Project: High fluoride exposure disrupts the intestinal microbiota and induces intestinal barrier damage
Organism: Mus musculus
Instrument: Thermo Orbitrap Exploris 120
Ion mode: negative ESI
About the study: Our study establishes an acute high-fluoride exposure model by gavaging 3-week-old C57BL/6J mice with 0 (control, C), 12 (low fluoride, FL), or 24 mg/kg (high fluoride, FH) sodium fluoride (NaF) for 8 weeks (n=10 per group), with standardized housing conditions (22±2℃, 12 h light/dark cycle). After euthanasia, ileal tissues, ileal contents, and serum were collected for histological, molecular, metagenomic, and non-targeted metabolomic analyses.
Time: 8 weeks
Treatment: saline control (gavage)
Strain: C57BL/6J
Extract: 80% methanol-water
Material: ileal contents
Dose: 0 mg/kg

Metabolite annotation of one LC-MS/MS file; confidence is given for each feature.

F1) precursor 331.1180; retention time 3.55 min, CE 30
>20%: [331.1183 [precursor],257.1177 [C16H17O3- (C2H2O3 lost)],301.1075 [C17H17O5- (CH2O lost)]]
5-20%: [313.1074 [C18H17O5- (H2O lost)],283.0969 [C17H15O4- (CH4O2 lost)],130.0873,287.1284 [C17H19O4- (CO2 lost)]]
<5%: [131.0904,300.1921,256.2027,301.1976,257.2074,80.9651,79.9574,161.0611,199.1089,257.0823,257.1528]
-> C18H19O6-; most likely C18H20O6 as [M-H]-. No structure assigned.

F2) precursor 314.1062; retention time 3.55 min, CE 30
>20%: [314.1057 [precursor],79.9572]
5-20%: [80.9651 [HO3S-]]
<5%: [130.0871 [C6H12NO2-],143.0461,270.2174,183.1140]
-> Ion formula probably C14H20NO5S-.

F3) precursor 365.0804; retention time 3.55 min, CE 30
>20%: [285.1238 [C16H17N2O3- (SO3 lost)],365.0802 [precursor]]
5-20%: [79.9573]
<5%: [241.1345 [C15H17N2O-],80.9651,286.1284]
-> C16H17N2O6S-; most likely C16H18N2O6S as [M-H]-. No structure assigned.

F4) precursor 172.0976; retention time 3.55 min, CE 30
>20%: [130.0871 [C6H12NO2- (C2H2O lost)],172.0977 [precursor]]
5-20%: [116.0714 [C5H10NO2- (C3H4O lost)],128.1079 [C7H14NO- (CO2 lost)]]
<5%: [58.0296]
-> Ion formula C8H14NO3-; adduct and structure open. Likely class: Carboxylic acids and derivatives. Possibly formed in the source.

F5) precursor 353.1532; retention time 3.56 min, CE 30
>20%: [266.1214 [C14H20NO2S- (C3H5NO2 lost)],120.0123 [C3H6NO2S-],232.1339 [C14H18NO2-],86.0246 [C3H4NO2-]]
5-20%: [211.0971 [C11H15O4-],273.0757,113.0240 [C5H5O3-],80.9649 [HO3S-],141.0190 [C6H5O4-]]
<5%: [203.0947,216.1029 [C13H14NO2-],79.9576,96.9600]
-> C17H25N2O4S- fits the precursor and fragments; [M-H]- of C17H26N2O4S. Structure not assigned.

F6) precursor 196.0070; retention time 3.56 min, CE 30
>20%: [196.0070 [precursor],116.0504 [C8H6N- (SO3 lost)]]
5-20%: [160.8419]
<5%: [79.9572,152.0710,128.0103,89.0648]
-> C8H6NO3S-; most likely C8H7NO3S as [M-H]-. No structure assigned. Likely class: Indoles and derivatives.
Candidates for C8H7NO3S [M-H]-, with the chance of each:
- 1H-indole-3-sulfonic acid, O=S(=O)(O)c1c[nH]c2ccccc12, p=35%
- indole-1-sulfonic acid, O=S(=O)(O)n1ccc2ccccc21, p=22%
- none of these, p=43%

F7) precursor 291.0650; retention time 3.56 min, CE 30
>20%: [213.0877 [C9H13N2O4- (CH2O2S lost)],128.0351 [C5H6NO3-],120.0123 [C3H6NO2S-],170.0456 [C7H8NO4-],126.0558 [C6H8NO2-],86.0247 [C3H4NO2-],153.0668 [C7H9N2O2-]]
5-20%: [171.0771 [C7H11N2O3-],257.0775 [C10H13N2O6- (H2S lost)]]
<5%: [80.9651 [HO3S-],195.0769 [C9H11N2O3- (CH4O3S lost)],273.0546,273.1329,169.0982,127.0874,79.9574]
-> Ion formula C10H15N2O6S-; adduct and structure open. Likely class: Carboxylic acids and derivatives.

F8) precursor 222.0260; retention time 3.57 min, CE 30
>20%: [92.9836 [C2H5S2-]]
5-20%: [79.9576,96.9601]
<5%: [178.0323,80.9651,222.0241 [precursor],109.9112]
-> Ion formula C7H12NO3S2-; adduct and structure open. This ion alone may not settle the call.

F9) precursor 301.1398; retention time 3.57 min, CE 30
>20%: [130.0871 [C6H12NO2-],128.0351 [C5H6NO3-]]
5-20%: [131.0905,257.2053,256.2024,241.1189 [C11H17N2O4- (C2H4O2 lost)],169.0981 [C8H13N2O2-],170.0455 [C7H8NO4-],219.0698,199.1809,168.0665 [C8H10NO3-],283.1299 [C13H19N2O5- (H2O lost)],170.1016,80.9651,200.1845]
<5%: [79.9572,223.1086 [C11H15N2O3- (C2H6O3 lost)],73.0406 [C2H5N2O-]]
-> Ion formula C13H21N2O6-; adduct and structure open. Likely class: Carboxylic acids and derivatives.

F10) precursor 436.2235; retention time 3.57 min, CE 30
>20%: [316.1657 [C17H22N3O3-],119.0500 [C8H7O-],436.2233 [precursor],145.0292 [C9H5O2-],290.1867 [C16H24N3O2-]]
<5%: [193.0350,194.0385,273.1598,113.0242,317.1681]
-> Tentative: Dicoumaroyl Spermidine (C25H31N3O4, [M-H]-), C(=O)(C=Cc1ccc(O)cc1)NCCCCNCCCNC(=O)C=Cc1ccc(O)cc1, or a close isomer. (Benzene and substituted derivatives)

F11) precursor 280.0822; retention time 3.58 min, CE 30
>20%: [244.0611 [C13H10NO4- (2 H2O lost)],109.0167 [C5H3NO2-•],164.0714 [C9H10NO2-]]
5-20%: [80.9652,200.0710 [C12H10NO2- (CH4O4 lost)],99.0090 [C4H3O3-],262.0721 [C13H12NO5- (H2O lost)],174.0923 [C11H12NO-],218.0823 [C12H12NO3- (CH2O3 lost)],176.0719 [C10H10NO2-],72.9931 [C2HO3-],79.9572,206.0819 [C11H12NO3- (C2H2O3 lost)],198.1225,96.0091 [C4H2NO2-],96.9604,118.0662 [C8H8N-]]
<5%: [147.0451 [C9H7O2-]]
-> C13H14NO6-; most likely C13H15NO6 as [M-H]-. No structure assigned. Likely class: Carboxylic acids and derivatives.
Candidates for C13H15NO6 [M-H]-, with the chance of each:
- O=C(O)CC(O)C(=O)NC(Cc1ccccc1)C(=O)O (in silico), p=12%
- O=C(CC(O)C(=O)O)NC(Cc1ccccc1)C(=O)O (in silico), p=7%
- none of these, p=81%

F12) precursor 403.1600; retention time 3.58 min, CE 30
>20%: [241.1076 [C12H17O5-],197.1180 [C11H17O3-],283.1182 [C14H19O6-],59.0137 [C2H3O2-],343.1393 [C16H23O8- (C2H4O2 lost)]]
5-20%: [223.0977 [C12H15O4-],80.9653,181.0864 [C10H13O3-]]
<5%: [197.0945,179.1070 [C11H15O2-],313.1292,87.0084,89.0249,113.0247,265.1080,367.1233,321.1728,221.1170]
-> Ion formula C18H27O10-; adduct and structure open.
